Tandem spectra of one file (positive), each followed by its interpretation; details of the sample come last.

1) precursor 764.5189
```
184.0720  575 (C9H12O4+•)
239.2388  78
263.2370  116 (C18H31O+)
314.2765  100
350.2687  90 (C21H36NO3+)
575.5026  877
576.5046  1000
577.5081  525
578.5068  124
623.4973  85
624.5059  102 (C35H72NNaO4P+)
760.4808  90
761.4927  165
762.4940  130
```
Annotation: Ion formula C41H76NNaO8P+; adduct and structure open. Class: Glycerophospholipids. This ion alone may not settle the call. Confidence 0.97. It comes off at 8.8 min.

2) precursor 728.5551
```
184.0732  625 (C5H15NO4P+)
241.0878  111
242.0747  89
250.1826  83
264.2434  84
308.3021  93
338.2858  101
339.3267  95 (C22H43O2+)
393.3792  86
451.1398  107
589.5182  1000 (C38H69O4+)
590.5189  223
591.5651  201
685.4427  88
```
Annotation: Formula only (level 4): ion C41H79NO7P+; adduct uncertain. It comes off at 9.6 min.

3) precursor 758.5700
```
184.0750  1000 (C12H10NO+)
185.0773  171
208.2078  116
258.0856  110
356.9573  117
382.9473  137
523.4580  128
563.0675  126
571.8862  104
575.5031  668 (C37H67O4+)
576.4955  104
596.2498  160
598.3876  119
692.9655  129
```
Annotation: Ion C42H81NO8P+, likely [M+H]+ of C42H80NO8P; structure open. Class: Glycerophospholipids. Confidence 0.93. It comes off at 7.0 min.

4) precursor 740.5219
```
184.0731  271 (C5H15NO4P+)
195.0662  94
226.0497  131 (C13H8NO3+)
264.1208  161
327.0913  93
579.3493  133
580.3725  103
599.5010  1000 (C39H67O4+)
600.5089  250 (C35H71NO4P+)
601.5115  323
603.5225  140 (C38H69NO4+•)
719.5300  135
720.5136  283
721.5301  181
```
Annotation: Ion formula C41H75NO8P+; adduct and structure open. Class: Glycerophospholipids. Confidence 0.98. It comes off at 10.2 min.

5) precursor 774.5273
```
207.9011  117
226.9460  169 (C3H2NO9P+•)
247.1700  113 (C16H23O2+)
280.8853  113
311.8353  117
320.1631  120
437.2010  113
573.4849  116 (C37H65O4+)
575.5001  1000 (C37H67O4+)
576.4973  294 (C36H66NO4+)
577.5159  198 (C37H69O4+)
589.5193  987 (C38H69O4+)
590.5087  179
591.5424  156
```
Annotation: Lipid: PS 35:2 (C41H76NO10P, [M+H]+). It comes off at 12.2 min.

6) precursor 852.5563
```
227.0307  118 (C6H12O7P+)
275.0520  94 (C7H16O9P+)
280.0147  123
299.0663  107 (C13H16O6P+)
313.2769  86
359.0230  140
523.3617  86 (C30H51O7+)
573.4825  98
575.5039  1000 (C37H67O4+)
576.5055  282
597.4863  132 (C32H70O7P+)
807.9800  87
808.9952  110
809.0386  131
```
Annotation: PI 34:2, C43H79O13P, [M+NH4]+; phosphatidylinositol by its class-specific fragments. It comes off at 9.2 min.

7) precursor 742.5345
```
184.0789  81
245.2281  76
265.2523  159 (C18H33O+)
306.2763  71
308.2932  69 (C20H38NO+)
319.2659  66
597.4752  111
599.5023  408 (C39H67O4+)
600.5029  240
601.5170  1000 (C39H69O4+)
602.5228  357
603.5318  565 (C39H71O4+)
604.5318  76 (C38H70NO4+)
696.4650  125
```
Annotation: Ion formula C41H77NO8P+; adduct and structure open. Class: Glycerophospholipids. Confidence 0.99. It comes off at 8.6 min.

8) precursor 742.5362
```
184.0728  256 (C5H15NO4P+)
263.2423  44
265.2555  119
306.2757  53
308.2897  49
339.2885  73 (C21H39O3+)
597.4828  69 (C32H70O7P+)
598.4978  56 (C35H69NO4P+)
599.5068  119
600.5018  56
601.5178  1000 (C39H69O4+)
602.5248  407 (C35H73NO4P+)
603.5354  518 (C39H71O4+)
604.5347  197
```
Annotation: Ion formula C41H77NO8P+; adduct and structure open. Class: Glycerophospholipids. Confidence 0.99. It comes off at 9.1 min.

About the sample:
MS platform: maXis
Method: C18 reversed phase, ESI, maXis Q-TOF
Run type: blank
Project: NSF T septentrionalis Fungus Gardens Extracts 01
